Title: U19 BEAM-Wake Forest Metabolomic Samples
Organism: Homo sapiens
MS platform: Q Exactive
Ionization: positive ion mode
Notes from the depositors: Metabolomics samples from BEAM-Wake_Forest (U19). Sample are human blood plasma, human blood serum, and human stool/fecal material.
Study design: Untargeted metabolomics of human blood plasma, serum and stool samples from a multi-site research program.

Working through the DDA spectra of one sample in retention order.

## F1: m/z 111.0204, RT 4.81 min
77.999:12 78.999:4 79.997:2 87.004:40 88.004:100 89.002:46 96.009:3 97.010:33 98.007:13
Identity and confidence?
No annotation.

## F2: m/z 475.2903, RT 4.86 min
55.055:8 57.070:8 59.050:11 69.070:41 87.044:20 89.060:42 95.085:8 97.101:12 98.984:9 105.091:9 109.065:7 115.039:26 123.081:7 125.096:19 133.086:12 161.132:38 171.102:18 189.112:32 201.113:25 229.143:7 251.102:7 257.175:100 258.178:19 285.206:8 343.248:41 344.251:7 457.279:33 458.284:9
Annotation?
Ion C24H43O9+, likely [M+H]+ of C24H42O9; structure open. (p = 0.79).
Peaks:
- 55.055 = C4H7+
- 57.070 = C4H9+
- 59.050 = C3H7O+
- 69.070 = C5H9+
- 87.044 = C4H7O2+
- 89.060 = C4H9O2+
- 95.085 = C7H11+
- 97.101 = C7H13+
- 105.091 = C5H13O2+
- 109.065 = C7H9O+
- 115.039 = C5H7O3+
- 123.081 = C8H11O+
- 125.096 = C8H13O+
- 133.086 = C6H13O3+
- 161.132 = C12H17+
- 171.102 = C9H15O3+
- 189.112 = C9H17O4+
- 201.113 = C10H17O4+
- 229.143 = C12H21O4+
- 257.175 = C14H25O4+
- 285.206 = C16H29O4+
- 343.248 = C19H35O5+
- 457.279 = C24H41O8+

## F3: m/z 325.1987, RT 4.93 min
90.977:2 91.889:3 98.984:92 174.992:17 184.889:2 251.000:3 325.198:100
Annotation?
Ion C16H30NaO5+, likely [M+Na]+ of C16H30O5; structure open. This ion alone may not settle the call. (p = 0.92)

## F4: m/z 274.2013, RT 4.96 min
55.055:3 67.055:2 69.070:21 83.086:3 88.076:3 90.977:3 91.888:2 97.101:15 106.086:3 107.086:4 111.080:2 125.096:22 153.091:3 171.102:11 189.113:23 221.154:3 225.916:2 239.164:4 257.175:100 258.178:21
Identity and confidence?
Ion formula C14H28NO4+; adduct and structure open. (p = 0.99).
Peaks:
- 69.070 = C5H9+
- 97.101 = C7H13+
- 125.096 = C8H13O+
- 171.102 = C9H15O3+
- 189.113 = C9H17O4+
- 239.164 = C14H23O3+
- 257.175 = C14H25O4+

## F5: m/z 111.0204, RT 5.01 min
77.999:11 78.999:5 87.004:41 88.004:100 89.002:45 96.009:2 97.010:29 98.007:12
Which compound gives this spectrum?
Unassigned.

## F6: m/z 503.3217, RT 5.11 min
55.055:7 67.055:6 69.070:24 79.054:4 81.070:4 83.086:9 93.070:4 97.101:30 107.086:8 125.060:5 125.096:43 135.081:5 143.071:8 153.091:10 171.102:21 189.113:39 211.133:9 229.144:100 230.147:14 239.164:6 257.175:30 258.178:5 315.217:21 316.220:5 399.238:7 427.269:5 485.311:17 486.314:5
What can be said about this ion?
Ion C26H47O9+, likely [M+H]+ of C26H46O9; structure open. (p = 0.79).
Peaks:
- 55.055 = C4H7+
- 67.055 = C5H7+
- 69.070 = C5H9+
- 79.054 = C6H7+
- 83.086 = C6H11+
- 93.070 = C7H9+
- 97.101 = C7H13+
- 107.086 = C8H11+
- 125.060 = C7H9O2+
- 125.096 = C8H13O+
- 135.081 = C9H11O+
- 143.071 = C7H11O3+
- 153.091 = C9H13O2+
- 171.102 = C9H15O3+
- 189.113 = C9H17O4+
- 211.133 = C12H19O3+
- 229.144 = C12H21O4+
- 239.164 = C14H23O3+
- 257.175 = C14H25O4+
- 315.217 = C17H31O5+
- 399.238 = C21H35O7+
- 427.269 = C23H39O7+
- 485.311 = C26H45O8+

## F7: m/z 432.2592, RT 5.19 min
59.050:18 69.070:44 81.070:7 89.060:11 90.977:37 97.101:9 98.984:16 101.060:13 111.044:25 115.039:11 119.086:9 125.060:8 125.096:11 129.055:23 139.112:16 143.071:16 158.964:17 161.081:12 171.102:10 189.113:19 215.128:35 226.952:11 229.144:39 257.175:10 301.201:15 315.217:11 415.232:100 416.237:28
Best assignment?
Ion C21H38NO8+, likely [M+NH4]+ of C21H34O8; structure open. (p = 0.84).
Peaks:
- 59.050 = C3H7O+
- 69.070 = C5H9+
- 81.070 = C6H9+
- 89.060 = C4H9O2+
- 97.101 = C7H13+
- 101.060 = C5H9O2+
- 111.044 = C6H7O2+
- 115.039 = C5H7O3+
- 119.086 = C9H11+
- 125.060 = C7H9O2+
- 125.096 = C8H13O+
- 129.055 = C6H9O3+
- 139.112 = C9H15O+
- 143.071 = C7H11O3+
- 161.081 = C7H13O4+
- 171.102 = C9H15O3+
- 189.113 = C9H17O4+
- 215.128 = C11H19O4+
- 229.144 = C12H21O4+
- 257.175 = C14H25O4+
- 301.201 = C16H29O5+
- 315.217 = C17H31O5+
- 415.232 = C21H35O8+

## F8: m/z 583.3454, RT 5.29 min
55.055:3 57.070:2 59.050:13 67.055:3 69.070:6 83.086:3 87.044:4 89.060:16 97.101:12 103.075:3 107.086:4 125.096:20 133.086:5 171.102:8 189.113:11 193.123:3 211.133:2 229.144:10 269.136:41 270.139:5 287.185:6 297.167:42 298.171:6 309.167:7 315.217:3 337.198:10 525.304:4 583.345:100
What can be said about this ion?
Ion C29H52NaO10+, likely [M+Na]+ of C29H52O10; structure open. (p = 0.92).
Peaks:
- 55.055 = C4H7+
- 57.070 = C4H9+
- 59.050 = C3H7O+
- 67.055 = C5H7+
- 69.070 = C5H9+
- 83.086 = C6H11+
- 87.044 = C4H7O2+
- 89.060 = C4H9O2+
- 97.101 = C7H13+
- 103.075 = C5H11O2+
- 107.086 = C8H11+
- 125.096 = C8H13O+
- 133.086 = C6H13O3+
- 171.102 = C9H15O3+
- 189.113 = C9H17O4+
- 193.123 = C12H17O2+
- 211.133 = C12H19O3+
- 229.144 = C12H21O4+
- 269.136 = C12H22NaO5+
- 287.185 = C15H27O5+
- 297.167 = C14H26NaO5+
- 309.167 = C15H26NaO5+
- 315.217 = C17H31O5+
- 337.198 = C17H30NaO5+
- 525.304 = C26H46NaO9+
- 583.345 = C29H52NaO10+ (precursor)
